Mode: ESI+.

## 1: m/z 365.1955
181.122 100 C11H17O2+ (C9H12O4 lost)
163.112 33 C11H15O+
125.060 23 C7H9O2+
347.185 14 C20H27O5+ (H2O lost)
365.195 14 precursor
215.127 14 C11H19O4+ (C9H10O2 lost)
329.174 9 C20H25O4+ (2 H2O lost)
157.101 7 C12H13+
133.101 7 C10H13+
311.164 7
83.050 6 C5H7O+
283.169 6 C19H23O2+ (CH6O4 lost)
101.060 6 C5H9O2+
149.060 5 C9H9O2+
81.071 5 C6H9+
121.101 5 C9H13+
159.117 5 C12H15+
269.154 5 C18H21O2+ (C2H8O4 lost)
145.101 5 C11H13+
203.106 5 C13H15O2+ (C7H14O4 lost)
107.086 5 C8H11+
129.055 4 C6H9O3+
301.179 4
93.070 4 C7H9+
173.133 4 C13H17+ (C7H12O6 lost)
119.086 4 C9H11+
135.081 4 C9H11O+
109.065 4 C7H9O+
ID: Ion formula C20H29O6+; adduct and structure open. Estimated probability 1.00. RT = 6.1 min

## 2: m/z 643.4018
86.097 100 C5H12N+
157.134 76 C8H17N2O+
185.129 60 C9H17N2O2+
201.124 33 C9H17N2O3+
229.118 24 C10H17N2O4+
399.224 24 C18H31N4O6+
300.156 23 C13H22N3O5+
328.187 15 C15H26N3O5+
413.239 14
512.308 12 C24H42N5O7+ (C6H13NO2 lost)
215.103 9 C9H15N2O4+
245.186 9 C12H25N2O3+
484.313 9 C23H42N5O6+ (C7H13NO3 lost)
185.164 8
225.196 8 C13H25N2O+
284.197 8 C14H26N3O3+
120.081 7 C8H10N+
253.191 7 C14H25N2O2+
213.160 6 C11H21N2O2+
84.081 6 C5H10N+
187.108 5 C8H15N2O3+
239.175 5 C13H23N2O2+
132.102 4 C6H14NO2+
129.102 4
84.045 4
467.286 4
183.113 3
143.118 3
ID: Likely formula C30H54N6O9 ([M+H]+, ion C30H55N6O9+). Class: Carboxylic acids and derivatives. Estimated probability 0.99. RT = 6.0 min

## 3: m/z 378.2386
378.238 100 precursor
346.212 34 C19H28N3O3+ (CH4O lost)
328.202 15 C19H26N3O2+ (CH6O2 lost)
112.087 14 C5H10N3+
360.227 10
96.056 8 C4H6N3+
86.097 8 C5H12N+
114.066 6 C4H8N3O+
120.081 5 C8H10N+
84.056 5 C3H6N3+
361.166 4
188.070 3 C11H10NO2+ (C9H22N2O2 lost)
343.154 3
93.070 2 C7H9+
91.055 2 C7H7+
98.072 2 C4H8N3+
105.070 2 C8H9+
360.184 2
131.085 2 C10H11+
95.050 2 C6H7O+
110.072 2 C5H8N3+
123.080 1 C8H11O+
97.064 1 C6H9O+
292.164 1
129.070 1 C10H9+
79.055 1 C6H7+
145.101 1
81.070 1
ID: Tentative composition C20H32N3O4+. Estimated probability 0.82. RT = 5.9 min

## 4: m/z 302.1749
135.080 100 C9H11O+ (C9H13NO2 lost)
302.175 55 precursor
267.138 12 C18H19O2+ (H2O + NH3 lost)
107.049 9 C7H7O+ (C11H17NO2 lost)
138.091 2
168.102 2
ID: Ion formula C18H24NO3+; adduct and structure open. Estimated probability 1.00. RT = 5.8 min

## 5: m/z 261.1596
138.091 100 C8H12NO+ (C7H9NO lost)
136.076 38 C8H10NO+ (C7H11NO lost)
124.076 28 C7H10NO+ (C8H11NO lost)
126.092 21 C7H12NO+ (C8H9NO lost)
200.082 5
174.103 5
261.160 4 precursor
ID: Ion formula C15H21N2O2+; adduct and structure open. Estimated probability 1.00. RT = 5.7 min

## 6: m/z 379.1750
379.174 100 precursor
179.034 85 C9H7O4+
259.096 38 C15H15O4+ (C5H12O3 lost)
333.169 37 C19H25O5+ (CH2O2 lost)
361.163 26
315.158 25
173.096 21 C12H13O+
101.060 21 C5H9O2+
343.154 20 C20H23O5+ (2 H2O lost)
347.217 20
86.097 18
205.122 15 C13H17O2+ (C7H10O5 lost)
189.091 15 C12H13O2+ (C8H14O5 lost)
233.116 14
187.112 14 C13H15O+ (C7H12O6 lost)
129.055 14 C6H9O3+
297.149 12 C19H21O3+ (CH6O4 lost)
161.096 12 C11H13O+
149.060 12 C9H9O2+
145.101 12 C11H13+
109.065 11 C7H9O+
83.050 11 C5H7O+
119.086 11 C9H11+
269.154 11 C18H21O2+ (C2H6O5 lost)
121.065 10 C8H9O+
215.107 10 C14H15O2+ (C6H12O5 lost)
81.070 10 C6H9+
93.070 10 C7H9+
ID: Best formula C20H26O7 as [M+H]+; not identified further. RT = 6.1 min

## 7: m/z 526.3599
86.097 100 C5H12N+
183.149 52 C10H19N2O+
211.144 37 C11H19N2O2+
282.181 36 C14H24N3O3+
229.155 32 C11H21N2O3+
120.081 27 C8H10N+
157.134 24 C8H17N2O+
185.129 21 C9H17N2O2+
84.081 17 C5H10N+
129.102 16 C6H13N2O+
395.266 12 C20H35N4O4+ (C6H13NO2 lost)
526.358 11 precursor
104.107 11 C5H14NO+
84.045 11 C4H6NO+
298.213 8 C15H28N3O3+
110.071 8 C5H8N3+
136.076 8 C8H10NO+
367.271 8 C19H35N4O3+ (C7H13NO3 lost)
116.071 7 C5H10NO2+
169.097 6 C8H13N2O2+
132.102 6 C6H14NO2+
342.240 6 C17H32N3O4+ (C9H16N2O2 lost)
102.055 5 C4H8NO2+
173.129 5 C8H17N2O2+
201.123 5
199.181 5 C11H23N2O+
245.186 5 C12H25N2O3+
143.118 4 C7H15N2O+
ID: Likely formula C26H47N5O6 ([M+H]+, ion C26H48N5O6+). Class: Polypeptides. Estimated probability 0.94. RT = 5.6 min

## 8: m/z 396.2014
179.034 100 C9H7O4+
333.170 90 C19H25O5+ (CH5NO2 lost)
259.096 47
361.165 24 C20H25O6+ (H2O + NH3 lost)
315.158 23
343.154 16 C20H23O5+ (2 H2O + NH3 lost)
205.122 14 C13H17O2+ (C7H13NO5 lost)
379.175 13 C20H27O7+ (NH3 lost)
277.107 11 C15H17O5+ (C5H13NO2 lost)
396.203 9 precursor
86.097 9
187.112 9 C13H15O+
129.055 8 C6H9O3+
101.060 8 C5H9O2+
325.143 8 C20H21O4+ (H9NO3 lost)
189.091 7 C12H13O2+
233.117 7 C14H17O3+ (C6H13NO4 lost)
149.060 7 C9H9O2+
191.106 6 C12H15O2+
120.081 6
283.132 6 C18H19O3+ (C2H11NO4 lost)
297.148 5
299.165 5 C19H23O3+ (CH7NO4 lost)
361.126 5
215.107 5 C14H15O2+ (C6H15NO5 lost)
317.175 5 C19H25O4+ (CH5NO3 lost)
301.144 5 C18H21O4+ (C2H9NO3 lost)
235.097 5 C13H15O4+ (C7H15NO3 lost)
ID: Likely formula C20H26O7 ([M+NH4]+, ion C20H30NO7+). Estimated probability 0.93. RT = 6.1 min

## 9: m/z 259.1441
259.144 100 precursor
244.121 53 C14H16N2O2+•
214.123 34 C14H16NO+ (CH3NO lost)
242.118 29 C15H16NO2+ (NH3 lost)
86.097 14 C5H12N+ (C10H7NO2 lost)
243.113 12 C14H15N2O2+ (CH4 lost)
138.091 12 C8H12NO+ (C7H7NO lost)
195.138 10
122.060 9 C7H8NO+ (C8H11NO lost)
124.076 7 C7H10NO+ (C8H9NO lost)
223.133 6
163.112 6 C11H15O+ (C4H4N2O lost)
146.118 6
242.146 5
199.099 5
107.086 5 C8H11+ (C7H8N2O2 lost)
186.128 5 C13H16N+ (C2H3NO2 lost)
177.127 5 C12H17O+ (C3H2N2O lost)
215.128 5
136.076 4 C8H10NO+ (C7H9NO lost)
145.101 4 C11H13+ (C4H6N2O2 lost)
94.066 4 C6H8N+ (C9H11NO2 lost)
205.122 4 C13H17O2+ (C2H2N2 lost)
196.141 4
191.107 4 C12H15O2+ (C3H4N2 lost)
121.102 4 C9H13+ (C6H6N2O2 lost)
167.143 3
206.126 3
ID: Likely formula C15H18N2O2 ([M+H]+, ion C15H19N2O2+). Estimated probability 0.90. RT = 5.8 min

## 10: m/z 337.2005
137.060 100 C8H9O2+
193.122 81 C12H17O2+ (C7H12O3 lost)
175.112 55 C12H15O+ (C7H14O4 lost)
337.200 51 precursor
109.065 19 C7H9O+
263.128 10 C15H19O4+ (C4H10O lost)
319.153 9
319.191 8 C19H27O4+ (H2O lost)
133.101 7 C10H13+
301.143 6
81.071 5 C6H9+
119.086 5 C9H11+
157.101 5 C12H13+ (C7H16O5 lost)
273.148 5 C17H21O3+ (C2H8O2 lost)
95.050 5 C6H7O+
139.075 5 C8H11O2+ (C11H18O3 lost)
135.081 5 C9H11O+
125.060 4 C7H9O2+
277.143 4 C16H21O4+ (C3H8O lost)
301.180 4
107.086 4
259.132 4
105.070 4
131.086 4
93.070 4
145.101 4
171.117 4
255.138 4
ID: Tentative composition C19H29O5+. Estimated probability 0.80. RT = 6.0 min

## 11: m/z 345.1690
287.128 100 C17H19O4+ (C3H6O lost)
345.170 69 precursor
259.133 54 C16H19O3+ (C4H6O2 lost)
261.112 44 C15H17O4+ (C5H8O lost)
285.148 36 C18H21O3+ (C2H4O2 lost)
219.102 26 C13H15O3+ (C7H10O2 lost)
233.117 26 C14H17O3+ (C6H8O2 lost)
303.159 23 C18H23O4+ (C2H2O lost)
205.122 17 C13H17O2+ (C7H8O3 lost)
327.157 13
231.138 12 C15H19O2+ (C5H6O3 lost)
267.138 11 C18H19O2+ (C2H6O3 lost)
107.086 11 C8H11+
243.138 10 C16H19O2+ (C4H6O3 lost)
257.153 10 C17H21O2+ (C3H4O3 lost)
299.164 10 C19H23O3+ (CH2O2 lost)
281.154 10 C19H21O2+ (CH2O2 + H2O lost)
191.070 10 C11H11O3+ (C9H14O2 lost)
245.117 10 C15H17O3+ (C5H8O2 lost)
241.122 9 C16H17O2+ (C4H8O3 lost)
165.055 9 C9H9O3+ (C11H16O2 lost)
127.076 9 C7H11O2+
231.102 9 C14H15O3+ (C6H10O2 lost)
135.081 9 C9H11O+
263.084 8
213.091 8 C14H13O2+ (C6H12O3 lost)
86.097 7
173.096 7 C12H13O+ (C8H12O4 lost)
ID: Ion formula C20H25O5+; adduct and structure open. Estimated probability 1.00. RT = 6.0 min

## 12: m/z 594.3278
120.081 100 C8H10N+
169.097 84 C8H13N2O2+
86.097 80 C5H12N+
211.144 57 C11H19N2O2+
183.149 48 C10H19N2O+
141.102 44 C7H13N2O+
594.327 37 precursor
282.181 36 C14H24N3O3+
316.166 31 C17H22N3O3+
313.155 27 C18H21N2O3+
191.118 23 C11H15N2O+
481.245 22 C26H33N4O5+ (C6H11NO lost)
401.255 21 C22H33N4O3+ (C10H11NO3 lost)
166.123 21 C10H16NO+
166.086 16 C9H12NO2+
429.253 14
219.113 12 C12H15N2O2+
316.129 12 C16H18N3O4+
129.102 10 C6H13N2O+
84.081 9 C5H10N+
98.061 9 C5H8NO+
130.065 8 C9H8N+
216.101 8 C13H14NO2+
159.092 8 C10H11N2+
84.045 7 C4H6NO+
104.108 7 C5H14NO+
264.170 6 C14H22N3O2+
136.076 6 C8H10NO+
ID: Likely formula C32H43N5O6 ([M+H]+, ion C32H44N5O6+). Class: Polypeptides. Estimated probability 0.99. RT = 6.1 min

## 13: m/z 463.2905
86.097 100 C5H12N+
463.293 62 precursor
120.081 58 C8H10N+
157.134 26 C8H17N2O+
185.129 21 C9H17N2O2+
279.170 19 C15H23N2O3+ (C9H16N2O2 lost)
219.113 17 C12H15N2O2+
191.118 16 C11H15N2O+
245.186 10 C12H25N2O3+
166.087 6 C9H12NO2+
84.081 5 C5H10N+
132.102 4
129.103 3
110.072 3
84.045 3
332.197 3
93.070 3
233.166 3
145.101 3
105.070 2
95.050 2
81.071 2
298.213 2
180.102 2
109.065 2
143.118 2
185.165 2
91.055 2
ID: Likely formula C24H38N4O5 ([M+H]+, ion C24H39N4O5+). Class: Polypeptides. Estimated probability 0.97. RT = 5.8 min

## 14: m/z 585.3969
86.097 100 C5H12N+
200.139 47 C9H18N3O2+
199.181 46 C11H23N2O+
341.218 44 C16H29N4O4+
228.134 34 C10H18N3O3+
227.175 28 C12H23N2O2+
183.113 10 C9H15N2O2+
454.302 9 C22H40N5O5+ (C6H13NO2 lost)
426.308 7 C21H40N5O4+ (C7H13NO3 lost)
87.056 7 C3H7N2O+
155.118 6 C8H15N2O+
359.229 5 C16H31N4O5+
120.081 5 C8H10N+
296.197 3
245.186 3
166.086 3
342.202 3
369.214 3
141.102 3
409.281 3
132.102 3
129.102 3
84.081 2
267.243 2
138.091 2
84.045 2
136.076 2
ID: Likely formula C28H52N6O7 ([M+H]+, ion C28H53N6O7+). Estimated probability 0.99. RT = 5.8 min

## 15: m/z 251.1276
251.128 100 precursor
167.070 18 C9H11O3+ (C5H8O lost)
233.117 10 C14H17O3+ (H2O lost)
209.117 9 C12H17O3+ (C2H2O lost)
193.086 7 C11H13O3+ (C3H6O lost)
191.107 5 C12H15O2+ (C2H4O2 lost)
153.055 4 C8H9O3+ (C6H10O lost)
95.050 3 C6H7O+ (C8H12O3 lost)
120.081 3
205.122 3 C13H17O2+ (CH2O2 lost)
145.101 2 C11H13+ (C3H6O4 lost)
159.117 2 C12H15+ (C2H4O4 lost)
107.086 2 C8H11+ (C6H8O4 lost)
187.112 2 C13H15O+ (CH2O2 + H2O lost)
191.070 2 C11H11O3+ (C3H8O lost)
233.152 2
151.039 2 C8H7O3+ (C6H12O lost)
180.102 2
149.096 2 C10H13O+ (C4H6O3 lost)
163.112 2 C11H15O+ (C3H4O3 lost)
215.107 2 C14H15O2+ (2 H2O lost)
121.101 2 C9H13+ (C5H6O4 lost)
135.081 2 C9H11O+ (C5H8O3 lost)
131.086 2 C10H11+ (C4H8O4 lost)
173.096 2 C12H13O+ (C2H6O3 lost)
177.055 2 C10H9O3+ (C4H10O lost)
95.086 1 C7H11+ (C7H8O4 lost)
167.106 1 C10H15O2+ (C4H4O2 lost)
ID: Formula only (level 4): C14H18O4, [M+H]+. RT = 6.0 min

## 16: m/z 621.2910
343.129 100 C18H19N2O5+
299.139 79 C17H19N2O3+
345.144 18 C18H21N2O5+
86.097 17 C5H12N+
138.091 12 C8H12NO+
226.110 10 C14H14N2O+•
122.060 8 C7H8NO+
285.123 8 C16H17N2O3+
239.118 7 C15H15N2O+
325.118 7 C18H17N2O4+
300.147 6
120.081 6 C8H10N+
344.137 5
298.131 4
603.282 3
227.118 3
297.124 3
559.291 3
148.076 3
143.118 3
281.129 3
129.103 2
110.072 2
84.045 2
272.116 2
84.081 2
94.066 2
ID: Likely formula C33H40N4O8 ([M+H]+, ion C33H41N4O8+). Class: Tetrapyrroles and derivatives. Estimated probability 0.97. RT = 5.8 min.
Structure candidates for C33H40N4O8 [M+H]+, most likely first: C=CC1=C(C)C(=O)NC1(O)Cc1[nH]c(Cc2[nH]c3c(c2C)C(=O)CC3=C2NC(C(=O)O)C(C)C2CCC(=O)O)c(CC)c1CO (0.16) | C=CC1=C(C)C(=O)NC1(O)Cc1[nH]c(Cc2[nH]c3c(c2C)C(=O)CC3=C2NC(CC(=O)O)C(C)C2CC(=O)O)c(CC)c1CO (0.04) | none of these (0.80)

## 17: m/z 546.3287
217.134 100 C13H17N2O+
302.150 90 C16H20N3O3+
86.097 81 C5H12N+
245.129 51 C14H17N2O2+
387.239 41 C21H31N4O3+ (C7H13NO3 lost)
120.081 35 C8H10N+
546.327 24 precursor
415.234 24 C22H31N4O4+ (C6H13NO2 lost)
143.118 19 C7H15N2O+
205.098 8 C11H13N2O2+
171.113 8 C8H15N2O2+
129.102 7 C6H13N2O+
318.181 6 C17H24N3O3+
155.082 5 C7H11N2O2+
300.171 5 C17H22N3O2+
84.082 5 C5H10N+
245.183 5
84.045 4
132.102 4
183.149 4
201.124 4
110.072 3
290.186 3
459.262 3
116.071 3
103.039 3
159.092 3
268.166 3
ID: Likely formula C28H43N5O6 ([M+H]+, ion C28H44N5O6+). Class: Polypeptides. Estimated probability 0.99. RT = 5.8 min

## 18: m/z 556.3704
229.155 100 C11H21N2O3+
86.097 49 C5H12N+
187.144 45 C9H19N2O2+
215.139 31 C10H19N2O3+
120.081 21 C8H10N+
183.149 16 C10H19N2O+
211.144 12 C11H19N2O2+
129.102 10 C6H13N2O+
84.081 10 C5H10N+
342.239 10 C17H32N3O4+
312.192 6 C15H26N3O4+
84.045 5 C4H6NO+
136.076 5 C8H10NO+
101.071 4 C4H9N2O+
328.223 4
110.072 4 C5H8N3+
157.134 4
116.071 3
104.107 3
143.118 3
197.129 3
171.113 3
261.156 3
199.108 3
556.365 3 precursor
185.129 3
294.181 2
132.102 2
ID: Likely formula C27H49N5O7 ([M+H]+, ion C27H50N5O7+). Estimated probability 0.94. RT = 5.5 min

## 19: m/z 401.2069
401.206 100 precursor
234.113 61 C13H16NO3+ (C9H13NO2 lost)
173.096 30 C12H13O+
135.081 18 C9H11O+
161.096 15 C11H13O+
147.081 5 C10H11O+
86.097 4 C5H12N+
145.101 4 C11H13+
100.040 4 C4H6NO2+
145.065 2
181.122 2
365.151 2
155.085 2
182.126 2
191.107 2
107.049 2
311.164 2
149.060 2
263.083 1
157.101 1
269.154 1
117.070 1
133.101 1
357.169 1
ID: Likely formula C22H28N2O5 ([M+H]+, ion C22H29N2O5+). Estimated probability 0.86. RT = 6.1 min.
Structure candidates for C22H28N2O5 [M+H]+, most likely first: CC(Cc1ccc(OCC2CNC(=O)O2)cc1)NCC(O)COc1ccccc1 (in silico) (0.20) | none of these (0.80)

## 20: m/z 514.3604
86.097 100 C5H12N+
270.181 67 C13H24N3O3+
143.118 48 C7H15N2O+
185.165 46 C10H21N2O+
171.113 38 C8H15N2O2+
213.160 30 C11H21N2O2+
355.270 18 C18H35N4O3+ (C7H13NO3 lost)
245.186 17 C12H25N2O3+
225.160 13 C12H21N2O2+
383.266 12 C19H35N4O4+ (C6H13NO2 lost)
132.102 9 C6H14NO2+
120.081 8 C8H10N+
284.197 8 C14H26N3O3+
514.360 6 precursor
84.081 5 C5H10N+
129.102 5 C6H13N2O+
302.207 5 C14H28N3O4+
182.154 4 C11H20NO+
136.076 3
84.045 3
239.175 3
199.181 2
110.072 2
ID: Likely formula C25H47N5O6 ([M+H]+, ion C25H48N5O6+). Class: Carboxylic acids and derivatives. Estimated probability 0.94. RT = 5.7 min

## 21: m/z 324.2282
324.228 100 precursor
115.076 27 C6H11O2+
102.067 21 C3H8N3O+
97.065 7 C6H9O+
84.056 4 C3H6N3+
117.091 3 C6H13O2+
85.040 3 C3H5N2O+
136.062 2
128.107 2 C7H14NO+ (C10H16N2O2 lost)
120.081 1 C8H10N+
86.097 1 C5H12N+
307.154 1
119.086 1
173.118 1
79.055 1
105.070 1
107.086 1
289.143 1
316.227 1
93.071 1
307.117 1
282.207 1
306.137 1
95.086 1
306.173 1
135.081 1
261.111 1
307.203 1
ID: Formula only (level 4): C17H29N3O3, [M+H]+. RT = 5.5 min

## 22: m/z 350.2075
350.207 100 precursor
126.066 90 C5H8N3O+
332.197 79 C18H26N3O3+ (H2O lost)
120.081 29 C8H10N+
180.102 22 C10H14NO2+ (C8H14N2O2 lost)
314.186 21
143.118 16 C7H15N2O+
86.097 16 C5H12N+
272.164 13 C17H22NO2+ (CH6N2O2 lost)
98.072 10 C4H8N3+
159.104 7
161.095 6
84.056 6 C3H6N3+
201.126 5
84.045 5 C4H6NO+
144.077 4 C5H10N3O2+
160.087 4
93.070 3
96.056 3
158.096 3
91.055 2
119.086 2
105.070 2
186.103 2
270.197 2
171.113 2
ID: Tentative composition C18H28N3O4+. Estimated probability 0.65. RT = 5.5 min

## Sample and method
Organism listed for the study: Lingulodinium
Mass spectrometer: Q Exactive
Run details: material: seawater dissolved organic matter (PPL extracted); setting: coastal pier, red tide bloom; method: positive mode
Study: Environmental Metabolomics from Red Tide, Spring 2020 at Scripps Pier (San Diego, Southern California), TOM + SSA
